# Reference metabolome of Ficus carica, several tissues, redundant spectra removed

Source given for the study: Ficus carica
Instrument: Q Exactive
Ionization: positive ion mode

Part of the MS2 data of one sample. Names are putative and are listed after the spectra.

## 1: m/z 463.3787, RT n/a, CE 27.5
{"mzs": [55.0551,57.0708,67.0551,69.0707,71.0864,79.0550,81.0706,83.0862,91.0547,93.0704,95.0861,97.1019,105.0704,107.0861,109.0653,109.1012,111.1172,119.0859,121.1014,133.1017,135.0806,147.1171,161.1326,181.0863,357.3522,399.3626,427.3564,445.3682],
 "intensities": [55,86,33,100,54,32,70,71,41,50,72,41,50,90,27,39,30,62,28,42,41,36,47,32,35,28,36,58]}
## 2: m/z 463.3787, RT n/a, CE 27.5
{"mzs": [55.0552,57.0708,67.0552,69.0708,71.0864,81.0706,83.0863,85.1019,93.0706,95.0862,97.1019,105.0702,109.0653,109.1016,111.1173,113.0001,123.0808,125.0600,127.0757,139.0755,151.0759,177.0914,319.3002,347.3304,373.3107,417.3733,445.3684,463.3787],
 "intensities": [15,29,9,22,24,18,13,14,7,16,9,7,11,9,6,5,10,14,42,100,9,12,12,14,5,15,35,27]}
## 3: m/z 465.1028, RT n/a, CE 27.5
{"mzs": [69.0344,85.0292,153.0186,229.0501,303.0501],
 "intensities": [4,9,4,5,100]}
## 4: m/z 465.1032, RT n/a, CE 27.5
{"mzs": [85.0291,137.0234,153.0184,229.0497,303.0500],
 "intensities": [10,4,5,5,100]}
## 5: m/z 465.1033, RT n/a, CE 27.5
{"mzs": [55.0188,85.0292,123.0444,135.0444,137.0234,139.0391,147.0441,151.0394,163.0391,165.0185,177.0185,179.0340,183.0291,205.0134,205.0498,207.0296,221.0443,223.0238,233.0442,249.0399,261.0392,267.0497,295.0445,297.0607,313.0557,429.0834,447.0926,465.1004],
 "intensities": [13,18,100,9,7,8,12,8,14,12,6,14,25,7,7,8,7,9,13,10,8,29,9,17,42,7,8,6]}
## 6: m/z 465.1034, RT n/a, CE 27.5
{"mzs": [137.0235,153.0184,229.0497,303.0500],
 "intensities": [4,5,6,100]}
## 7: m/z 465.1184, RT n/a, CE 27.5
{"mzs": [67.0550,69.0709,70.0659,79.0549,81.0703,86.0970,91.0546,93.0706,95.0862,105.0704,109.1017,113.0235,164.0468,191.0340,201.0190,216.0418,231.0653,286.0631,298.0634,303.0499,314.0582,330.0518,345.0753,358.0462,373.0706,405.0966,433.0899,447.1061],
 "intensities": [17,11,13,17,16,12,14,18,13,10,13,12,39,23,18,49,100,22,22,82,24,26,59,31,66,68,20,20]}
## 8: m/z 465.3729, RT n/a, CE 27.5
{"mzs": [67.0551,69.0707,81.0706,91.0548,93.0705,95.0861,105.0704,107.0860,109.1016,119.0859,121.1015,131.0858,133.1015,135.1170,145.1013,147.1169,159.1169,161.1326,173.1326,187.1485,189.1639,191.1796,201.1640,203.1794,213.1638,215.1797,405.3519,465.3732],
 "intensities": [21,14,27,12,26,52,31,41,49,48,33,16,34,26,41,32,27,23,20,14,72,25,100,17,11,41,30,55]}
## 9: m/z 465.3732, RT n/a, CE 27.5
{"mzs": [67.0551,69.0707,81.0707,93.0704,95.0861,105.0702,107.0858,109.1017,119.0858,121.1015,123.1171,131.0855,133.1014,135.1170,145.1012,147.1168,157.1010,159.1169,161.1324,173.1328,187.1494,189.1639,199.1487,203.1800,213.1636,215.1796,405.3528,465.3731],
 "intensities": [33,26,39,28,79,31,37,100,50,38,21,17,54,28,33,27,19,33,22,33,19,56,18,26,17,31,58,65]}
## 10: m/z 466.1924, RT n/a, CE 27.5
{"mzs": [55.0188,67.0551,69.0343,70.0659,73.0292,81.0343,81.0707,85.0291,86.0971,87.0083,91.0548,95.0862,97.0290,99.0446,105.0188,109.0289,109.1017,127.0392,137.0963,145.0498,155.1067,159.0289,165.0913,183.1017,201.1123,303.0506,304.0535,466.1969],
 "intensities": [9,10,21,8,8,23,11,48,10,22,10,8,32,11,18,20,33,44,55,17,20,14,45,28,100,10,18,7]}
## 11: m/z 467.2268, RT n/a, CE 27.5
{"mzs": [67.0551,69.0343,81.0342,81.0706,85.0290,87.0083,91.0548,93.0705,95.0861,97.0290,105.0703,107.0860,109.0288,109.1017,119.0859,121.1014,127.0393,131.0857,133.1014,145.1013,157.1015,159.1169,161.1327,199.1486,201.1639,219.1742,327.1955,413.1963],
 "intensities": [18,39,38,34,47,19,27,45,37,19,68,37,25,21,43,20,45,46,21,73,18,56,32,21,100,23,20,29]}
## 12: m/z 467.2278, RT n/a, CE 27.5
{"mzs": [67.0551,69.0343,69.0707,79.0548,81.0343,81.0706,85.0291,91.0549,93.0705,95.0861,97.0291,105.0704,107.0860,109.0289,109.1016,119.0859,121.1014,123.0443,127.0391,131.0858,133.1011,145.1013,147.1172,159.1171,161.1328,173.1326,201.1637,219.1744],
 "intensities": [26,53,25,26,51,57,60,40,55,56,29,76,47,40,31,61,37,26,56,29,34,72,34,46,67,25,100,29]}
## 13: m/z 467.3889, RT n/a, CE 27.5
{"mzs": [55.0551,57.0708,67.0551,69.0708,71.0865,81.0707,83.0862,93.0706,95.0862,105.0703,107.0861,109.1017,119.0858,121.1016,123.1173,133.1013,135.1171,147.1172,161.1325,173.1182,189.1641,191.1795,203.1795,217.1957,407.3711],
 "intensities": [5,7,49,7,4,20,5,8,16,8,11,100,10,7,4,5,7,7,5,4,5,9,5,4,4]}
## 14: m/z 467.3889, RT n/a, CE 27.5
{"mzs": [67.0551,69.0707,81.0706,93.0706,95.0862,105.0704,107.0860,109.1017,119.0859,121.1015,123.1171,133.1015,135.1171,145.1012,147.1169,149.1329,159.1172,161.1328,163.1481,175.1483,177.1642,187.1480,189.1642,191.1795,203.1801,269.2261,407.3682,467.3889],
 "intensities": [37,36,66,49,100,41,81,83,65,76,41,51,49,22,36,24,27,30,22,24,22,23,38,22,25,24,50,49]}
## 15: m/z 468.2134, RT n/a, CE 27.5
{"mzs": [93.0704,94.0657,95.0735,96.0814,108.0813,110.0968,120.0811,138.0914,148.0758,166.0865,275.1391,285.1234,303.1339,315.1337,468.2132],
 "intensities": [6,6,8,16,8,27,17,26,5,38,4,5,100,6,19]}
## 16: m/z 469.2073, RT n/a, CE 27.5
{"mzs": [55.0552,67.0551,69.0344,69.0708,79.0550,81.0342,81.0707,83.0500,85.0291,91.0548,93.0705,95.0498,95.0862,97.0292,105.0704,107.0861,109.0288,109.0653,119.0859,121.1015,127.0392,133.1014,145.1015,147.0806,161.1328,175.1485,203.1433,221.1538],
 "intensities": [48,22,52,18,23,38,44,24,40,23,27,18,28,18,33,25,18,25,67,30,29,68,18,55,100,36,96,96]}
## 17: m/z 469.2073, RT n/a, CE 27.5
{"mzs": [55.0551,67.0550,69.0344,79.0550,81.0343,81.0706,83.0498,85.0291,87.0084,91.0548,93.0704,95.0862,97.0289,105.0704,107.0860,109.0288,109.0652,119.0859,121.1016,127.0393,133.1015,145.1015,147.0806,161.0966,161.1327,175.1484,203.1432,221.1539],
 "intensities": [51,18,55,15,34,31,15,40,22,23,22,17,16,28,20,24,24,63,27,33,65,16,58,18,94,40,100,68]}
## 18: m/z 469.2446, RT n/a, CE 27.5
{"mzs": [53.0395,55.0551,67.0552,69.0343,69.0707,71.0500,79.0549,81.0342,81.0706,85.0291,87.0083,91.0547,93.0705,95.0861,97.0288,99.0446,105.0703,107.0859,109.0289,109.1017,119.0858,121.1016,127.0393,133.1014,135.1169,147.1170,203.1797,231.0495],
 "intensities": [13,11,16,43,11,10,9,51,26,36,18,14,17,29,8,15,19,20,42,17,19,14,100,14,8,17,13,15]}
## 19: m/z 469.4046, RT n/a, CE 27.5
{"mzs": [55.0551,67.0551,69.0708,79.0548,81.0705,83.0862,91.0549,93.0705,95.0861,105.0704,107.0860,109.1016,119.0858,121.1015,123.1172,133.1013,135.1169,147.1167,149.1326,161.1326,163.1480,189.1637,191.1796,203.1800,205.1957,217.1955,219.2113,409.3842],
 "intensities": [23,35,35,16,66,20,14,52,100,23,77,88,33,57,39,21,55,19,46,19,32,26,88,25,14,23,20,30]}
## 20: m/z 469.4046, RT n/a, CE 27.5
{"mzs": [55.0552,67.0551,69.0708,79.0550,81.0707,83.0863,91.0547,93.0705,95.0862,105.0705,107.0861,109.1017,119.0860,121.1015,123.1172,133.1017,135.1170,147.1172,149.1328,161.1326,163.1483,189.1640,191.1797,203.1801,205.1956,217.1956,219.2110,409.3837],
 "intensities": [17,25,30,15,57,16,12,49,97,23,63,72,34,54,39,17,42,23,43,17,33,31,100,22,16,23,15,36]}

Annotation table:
1 (463.3787): Composition C29H51O4+; not identified further.
Annotated peaks: 55.0551 = C4H7+ | 57.0708 = C4H9+ | 67.0551 = C5H7+ | 69.0707 = C5H9+ | 71.0864 = C5H11+ | 79.0550 = C6H7+ | 81.0706 = C6H9+ | 83.0862 = C6H11+ | 91.0547 = C7H7+ | 93.0704 = C7H9+ | 95.0861 = C7H11+ | 97.1019 = C7H13+ | 105.0704 = C8H9+ | 107.0861 = C8H11+ | 109.0653 = C7H9O+ | 109.1012 = C8H13+ | 111.1172 = C8H15+ | 119.0859 = C9H11+ | 121.1014 = C9H13+ | 133.1017 = C10H13+ | 135.0806 = C9H11O+ | 147.1171 = C11H15+ | 161.1326 = C12H17+ | 181.0863 = C10H13O3+ | 357.3522 = C26H45+ | 399.3626 = C28H47O+ | 445.3682 = C29H49O3+
Ranked candidates for C29H50O4 [M+H]+: Alpha-Tocospiro A, CC(=O)C1(O)C(C)=C(C)C(=O)C12CCC(C)(CCCC(C)CCCC(C)CCCC(C)C)O2, p=0.11 | CC1=C2CCC(C)(CCCC(C)CCCC(C)CCCC(C)C)OC23OC3(C)C(C)(O)C1=O, p=0.07 | CC1=C(CCC(C)(O)CCCC(C)CCCC(C)CCCC(C)C)C(=O)C2(C)OC2(C)C1=O, p=0.04 | CC1=C(C)C(=O)C2(CCC(C)(O)CCCC(C)CCCC(C)CCCC(C)C)OC2(C)C1=O, p=0.04 | not listed, p=0.74
2 (463.3787): Composition C29H51O4+; not identified further.
Annotated peaks: 55.0552 = C4H7+ | 57.0708 = C4H9+ | 67.0552 = C5H7+ | 69.0708 = C5H9+ | 71.0864 = C5H11+ | 81.0706 = C6H9+ | 83.0863 = C6H11+ | 85.1019 = C6H13+ | 93.0706 = C7H9+ | 95.0862 = C7H11+ | 97.1019 = C7H13+ | 105.0702 = C8H9+ | 109.0653 = C7H9O+ | 109.1016 = C8H13+ | 111.1173 = C8H15+ | 123.0808 = C8H11O+ | 125.0600 = C7H9O2+ | 127.0757 = C7H11O2+ | 139.0755 = C8H11O2+ | 151.0759 = C9H11O2+ | 177.0914 = C11H13O2+ | 319.3002 = C22H39O+ | 347.3304 = C24H43O+ | 373.3107 = C25H41O2+ | 417.3733 = C28H49O2+ | 445.3684 = C29H49O3+ | 463.3787 = precursor
3 (465.1028): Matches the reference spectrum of Hyperoside. Formula C21H20O12, ion [M+H]+, structure O=c1c(OC2OC(CO)C(O)C(O)C2O)c(-c2ccc(O)c(O)c2)oc2cc(O)cc(O)c12. Could also be Isoquercitroside (O=c1c(OC2OC(C(O)CO)C(O)C2O)c(-c2ccc(O)c(O)c2)oc2cc(O)cc(O)c12). Belongs to Phenylpropanoids and polyketides / Flavonoids.
Annotated peaks: 69.0344 = C4H5O+ | 85.0292 = C4H5O2+ | 153.0186 = C7H5O4+ | 229.0501 = C13H9O4+ | 303.0501 = C15H11O7+
4 (465.1032): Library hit: Hyperoside; C21H20O12; [M+H]+; O=c1c(OC2OC(CO)C(O)C(O)C2O)c(-c2ccc(O)c(O)c2)oc2cc(O)cc(O)c12. The isomer Isoquercitroside (O=c1c(OC2OC(C(O)CO)C(O)C2O)c(-c2ccc(O)c(O)c2)oc2cc(O)cc(O)c12) fits about as well. Class: Flavonoids.
Annotated peaks: 85.0291 = C4H5O2+ | 137.0234 = C7H5O3+ | 153.0184 = C7H5O4+ | 229.0497 = C13H9O4+ | 303.0500 = C15H11O7+
5 (465.1033): Composition C21H21O12+; not identified further.
Annotated peaks: 55.0188 = C3H3O+ | 85.0292 = C4H5O2+ | 123.0444 = C7H7O2+ | 135.0444 = C8H7O2+ | 137.0234 = C7H5O3+ | 139.0391 = C7H7O3+ | 147.0441 = C9H7O2+ | 151.0394 = C8H7O3+ | 163.0391 = C9H7O3+ | 165.0185 = C8H5O4+ | 177.0185 = C9H5O4+ | 179.0340 = C9H7O4+ | 183.0291 = C8H7O5+ | 205.0498 = C11H9O4+ | 207.0296 = C10H7O5+ | 221.0443 = C11H9O5+ | 223.0238 = C10H7O6+ | 233.0442 = C12H9O5+ | 249.0399 = C12H9O6+ | 261.0392 = C13H9O6+ | 267.0497 = C12H11O7+ | 295.0445 = C13H11O8+ | 297.0607 = C13H13O8+ | 313.0557 = C13H13O9+ | 429.0834 = C21H17O10+ | 447.0926 = C21H19O11+ | 465.1004 = precursor
6 (465.1034): Composition C21H21O12+; not identified further. Class: Flavonoids.
Annotated peaks: 137.0235 = C7H5O3+ | 153.0184 = C7H5O4+ | 229.0497 = C13H9O4+ | 303.0500 = C15H11O7+
7 (465.1184): Precursor ion composition C25H21O9+; no structure assigned.
Annotated peaks: 67.0550 = C5H7+ | 69.0709 = C5H9+ | 79.0549 = C6H7+ | 81.0703 = C6H9+ | 91.0546 = C7H7+ | 93.0706 = C7H9+ | 95.0862 = C7H11+ | 105.0704 = C8H9+ | 113.0235 = C5H5O3+ | 164.0468 = C9H8O3+• | 191.0340 = C10H7O4+ | 216.0418 = C12H8O4+• | 231.0653 = C13H11O4+ | 286.0631 = C19H10O3+• | 303.0499 = C15H11O7+ | 345.0753 = C21H13O5+ | 373.0706 = C22H13O6+ | 405.0966 = C23H17O7+
8 (465.3729): Composition C32H49O2+; not identified further. Class: Prenol lipids.
Annotated peaks: 67.0551 = C5H7+ | 69.0707 = C5H9+ | 81.0706 = C6H9+ | 91.0548 = C7H7+ | 93.0705 = C7H9+ | 95.0861 = C7H11+ | 105.0704 = C8H9+ | 107.0860 = C8H11+ | 109.1016 = C8H13+ | 119.0859 = C9H11+ | 121.1015 = C9H13+ | 131.0858 = C10H11+ | 133.1015 = C10H13+ | 135.1170 = C10H15+ | 145.1013 = C11H13+ | 147.1169 = C11H15+ | 159.1169 = C12H15+ | 161.1326 = C12H17+ | 173.1326 = C13H17+ | 187.1485 = C14H19+ | 189.1639 = C14H21+ | 191.1796 = C14H23+ | 201.1640 = C15H21+ | 203.1794 = C15H23+ | 213.1638 = C16H21+ | 215.1797 = C16H23+ | 405.3519 = C30H45+ | 465.3732 = precursor
9 (465.3732): Composition C32H49O2+; not identified further.
Annotated peaks: 67.0551 = C5H7+ | 69.0707 = C5H9+ | 81.0707 = C6H9+ | 93.0704 = C7H9+ | 95.0861 = C7H11+ | 105.0702 = C8H9+ | 107.0858 = C8H11+ | 109.1017 = C8H13+ | 119.0858 = C9H11+ | 121.1015 = C9H13+ | 123.1171 = C9H15+ | 131.0855 = C10H11+ | 133.1014 = C10H13+ | 135.1170 = C10H15+ | 145.1012 = C11H13+ | 147.1168 = C11H15+ | 157.1010 = C12H13+ | 159.1169 = C12H15+ | 161.1324 = C12H17+ | 173.1328 = C13H17+ | 187.1494 = C14H19+ | 189.1639 = C14H21+ | 199.1487 = C15H19+ | 203.1800 = C15H23+ | 213.1636 = C16H21+ | 215.1796 = C16H23+ | 405.3528 = C30H45+ | 465.3731 = precursor
10 (466.1924): Composition C19H32NO12+; not identified further.
Annotated peaks: 55.0188 = C3H3O+ | 67.0551 = C5H7+ | 69.0343 = C4H5O+ | 73.0292 = C3H5O2+ | 81.0343 = C5H5O+ | 81.0707 = C6H9+ | 85.0291 = C4H5O2+ | 87.0083 = C3H3O3+ | 91.0548 = C7H7+ | 95.0862 = C7H11+ | 97.0290 = C5H5O2+ | 99.0446 = C5H7O2+ | 105.0188 = C3H5O4+ | 109.0289 = C6H5O2+ | 109.1017 = C8H13+ | 127.0392 = C6H7O3+ | 137.0963 = C9H13O+ | 145.0498 = C6H9O4+ | 155.1067 = C9H15O2+ | 159.0289 = C6H7O5+ | 165.0913 = C10H13O2+ | 183.1017 = C10H15O3+ | 201.1123 = C10H17O4+ | 466.1969 = precursor
11 (467.2268): Composition C24H35O9+; not identified further.
Annotated peaks: 67.0551 = C5H7+ | 69.0343 = C4H5O+ | 81.0342 = C5H5O+ | 81.0706 = C6H9+ | 85.0290 = C4H5O2+ | 87.0083 = C3H3O3+ | 91.0548 = C7H7+ | 93.0705 = C7H9+ | 95.0861 = C7H11+ | 97.0290 = C5H5O2+ | 105.0703 = C8H9+ | 107.0860 = C8H11+ | 109.0288 = C6H5O2+ | 109.1017 = C8H13+ | 119.0859 = C9H11+ | 121.1014 = C9H13+ | 127.0393 = C6H7O3+ | 131.0857 = C10H11+ | 133.1014 = C10H13+ | 145.1013 = C11H13+ | 157.1015 = C12H13+ | 159.1169 = C12H15+ | 161.1327 = C12H17+ | 199.1486 = C15H19+ | 201.1639 = C15H21+ | 219.1742 = C15H23O+ | 327.1955 = C21H27O3+ | 413.1963 = C24H29O6+
12 (467.2278): Composition C24H35O9+; not identified further.
Annotated peaks: 67.0551 = C5H7+ | 69.0343 = C4H5O+ | 69.0707 = C5H9+ | 79.0548 = C6H7+ | 81.0343 = C5H5O+ | 81.0706 = C6H9+ | 85.0291 = C4H5O2+ | 91.0549 = C7H7+ | 93.0705 = C7H9+ | 95.0861 = C7H11+ | 97.0291 = C5H5O2+ | 105.0704 = C8H9+ | 107.0860 = C8H11+ | 109.0289 = C6H5O2+ | 109.1016 = C8H13+ | 119.0859 = C9H11+ | 121.1014 = C9H13+ | 123.0443 = C7H7O2+ | 127.0391 = C6H7O3+ | 131.0858 = C10H11+ | 133.1011 = C10H13+ | 145.1013 = C11H13+ | 147.1172 = C11H15+ | 159.1171 = C12H15+ | 161.1328 = C12H17+ | 173.1326 = C13H17+ | 201.1637 = C15H21+ | 219.1744 = C15H23O+
13 (467.3889): Composition C32H51O2+; not identified further. Class: Prenol lipids.
Annotated peaks: 55.0551 = C4H7+ | 57.0708 = C4H9+ | 67.0551 = C5H7+ | 69.0708 = C5H9+ | 71.0865 = C5H11+ | 81.0707 = C6H9+ | 83.0862 = C6H11+ | 93.0706 = C7H9+ | 95.0862 = C7H11+ | 105.0703 = C8H9+ | 107.0861 = C8H11+ | 109.1017 = C8H13+ | 119.0858 = C9H11+ | 121.1016 = C9H13+ | 123.1173 = C9H15+ | 133.1013 = C10H13+ | 135.1171 = C10H15+ | 147.1172 = C11H15+ | 161.1325 = C12H17+ | 189.1641 = C14H21+ | 191.1795 = C14H23+ | 203.1795 = C15H23+ | 217.1957 = C16H25+
14 (467.3889): Composition C32H51O2+; not identified further. Class: Prenol lipids.
Annotated peaks: 67.0551 = C5H7+ | 69.0707 = C5H9+ | 81.0706 = C6H9+ | 93.0706 = C7H9+ | 95.0862 = C7H11+ | 105.0704 = C8H9+ | 107.0860 = C8H11+ | 109.1017 = C8H13+ | 119.0859 = C9H11+ | 121.1015 = C9H13+ | 123.1171 = C9H15+ | 133.1015 = C10H13+ | 135.1171 = C10H15+ | 145.1012 = C11H13+ | 147.1169 = C11H15+ | 149.1329 = C11H17+ | 159.1172 = C12H15+ | 161.1328 = C12H17+ | 163.1481 = C12H19+ | 175.1483 = C13H19+ | 177.1642 = C13H21+ | 187.1480 = C14H19+ | 189.1642 = C14H21+ | 191.1795 = C14H23+ | 203.1801 = C15H23+ | 269.2261 = C20H29+ | 407.3682 = C30H47+ | 467.3889 = precursor
15 (468.2134): C25H30N3O6+; most likely C25H29N3O6 as [M+H]+. No structure assigned.
Annotated peaks: 93.0704 = C7H9+ | 94.0657 = C6H8N+ | 96.0814 = C6H10N+ | 108.0813 = C7H10N+ | 110.0968 = C7H12N+ | 120.0811 = C8H10N+ | 138.0914 = C8H12NO+ | 148.0758 = C9H10NO+ | 166.0865 = C9H12NO2+ | 275.1391 = C15H19N2O3+ | 285.1234 = C16H17N2O3+ | 303.1339 = C16H19N2O4+ | 315.1337 = C17H19N2O4+ | 468.2132 = precursor
16 (469.2073): Composition C23H33O10+; not identified further.
Annotated peaks: 55.0552 = C4H7+ | 67.0551 = C5H7+ | 69.0344 = C4H5O+ | 69.0708 = C5H9+ | 79.0550 = C6H7+ | 81.0342 = C5H5O+ | 81.0707 = C6H9+ | 83.0500 = C5H7O+ | 85.0291 = C4H5O2+ | 91.0548 = C7H7+ | 93.0705 = C7H9+ | 95.0498 = C6H7O+ | 95.0862 = C7H11+ | 97.0292 = C5H5O2+ | 105.0704 = C8H9+ | 107.0861 = C8H11+ | 109.0288 = C6H5O2+ | 109.0653 = C7H9O+ | 119.0859 = C9H11+ | 121.1015 = C9H13+ | 127.0392 = C6H7O3+ | 133.1014 = C10H13+ | 145.1015 = C11H13+ | 147.0806 = C10H11O+ | 161.1328 = C12H17+ | 175.1485 = C13H19+ | 203.1433 = C14H19O+ | 221.1538 = C14H21O2+
17 (469.2073): Composition C23H33O10+; not identified further.
Annotated peaks: 55.0551 = C4H7+ | 67.0550 = C5H7+ | 69.0344 = C4H5O+ | 79.0550 = C6H7+ | 81.0343 = C5H5O+ | 81.0706 = C6H9+ | 83.0498 = C5H7O+ | 85.0291 = C4H5O2+ | 87.0084 = C3H3O3+ | 91.0548 = C7H7+ | 93.0704 = C7H9+ | 95.0862 = C7H11+ | 97.0289 = C5H5O2+ | 105.0704 = C8H9+ | 107.0860 = C8H11+ | 109.0288 = C6H5O2+ | 109.0652 = C7H9O+ | 119.0859 = C9H11+ | 121.1016 = C9H13+ | 127.0393 = C6H7O3+ | 133.1015 = C10H13+ | 145.1015 = C11H13+ | 147.0806 = C10H11O+ | 161.0966 = C11H13O+ | 161.1327 = C12H17+ | 175.1484 = C13H19+ | 203.1432 = C14H19O+ | 221.1539 = C14H21O2+
18 (469.2446): Composition C24H37O9+; not identified further.
Annotated peaks: 53.0395 = C4H5+ | 55.0551 = C4H7+ | 67.0552 = C5H7+ | 69.0343 = C4H5O+ | 69.0707 = C5H9+ | 71.0500 = C4H7O+ | 79.0549 = C6H7+ | 81.0342 = C5H5O+ | 81.0706 = C6H9+ | 85.0291 = C4H5O2+ | 87.0083 = C3H3O3+ | 91.0547 = C7H7+ | 93.0705 = C7H9+ | 95.0861 = C7H11+ | 97.0288 = C5H5O2+ | 99.0446 = C5H7O2+ | 105.0703 = C8H9+ | 107.0859 = C8H11+ | 109.0289 = C6H5O2+ | 109.1017 = C8H13+ | 119.0858 = C9H11+ | 121.1016 = C9H13+ | 127.0393 = C6H7O3+ | 133.1014 = C10H13+ | 135.1169 = C10H15+ | 147.1170 = C11H15+ | 203.1797 = C15H23+ | 231.0495 = C9H11O7+
19 (469.4046): C32H53O2+; most likely C32H52O2 as [M+H]+. No structure assigned. Class: Prenol lipids.
Annotated peaks: 55.0551 = C4H7+ | 67.0551 = C5H7+ | 69.0708 = C5H9+ | 79.0548 = C6H7+ | 81.0705 = C6H9+ | 83.0862 = C6H11+ | 91.0549 = C7H7+ | 93.0705 = C7H9+ | 95.0861 = C7H11+ | 105.0704 = C8H9+ | 107.0860 = C8H11+ | 109.1016 = C8H13+ | 119.0858 = C9H11+ | 121.1015 = C9H13+ | 123.1172 = C9H15+ | 133.1013 = C10H13+ | 135.1169 = C10H15+ | 147.1167 = C11H15+ | 149.1326 = C11H17+ | 161.1326 = C12H17+ | 163.1480 = C12H19+ | 189.1637 = C14H21+ | 191.1796 = C14H23+ | 203.1800 = C15H23+ | 205.1957 = C15H25+ | 217.1955 = C16H25+ | 219.2113 = C16H27+ | 409.3842 = C30H49+
20 (469.4046): C32H53O2+; most likely C32H52O2 as [M+H]+. No structure assigned. Class: Prenol lipids.
Annotated peaks: 55.0552 = C4H7+ | 67.0551 = C5H7+ | 69.0708 = C5H9+ | 79.0550 = C6H7+ | 81.0707 = C6H9+ | 83.0863 = C6H11+ | 91.0547 = C7H7+ | 93.0705 = C7H9+ | 95.0862 = C7H11+ | 105.0705 = C8H9+ | 107.0861 = C8H11+ | 109.1017 = C8H13+ | 119.0860 = C9H11+ | 121.1015 = C9H13+ | 123.1172 = C9H15+ | 133.1017 = C10H13+ | 135.1170 = C10H15+ | 147.1172 = C11H15+ | 149.1328 = C11H17+ | 161.1326 = C12H17+ | 163.1483 = C12H19+ | 189.1640 = C14H21+ | 191.1797 = C14H23+ | 203.1801 = C15H23+ | 205.1956 = C15H25+ | 217.1956 = C16H25+ | 219.2110 = C16H27+ | 409.3837 = C30H49+
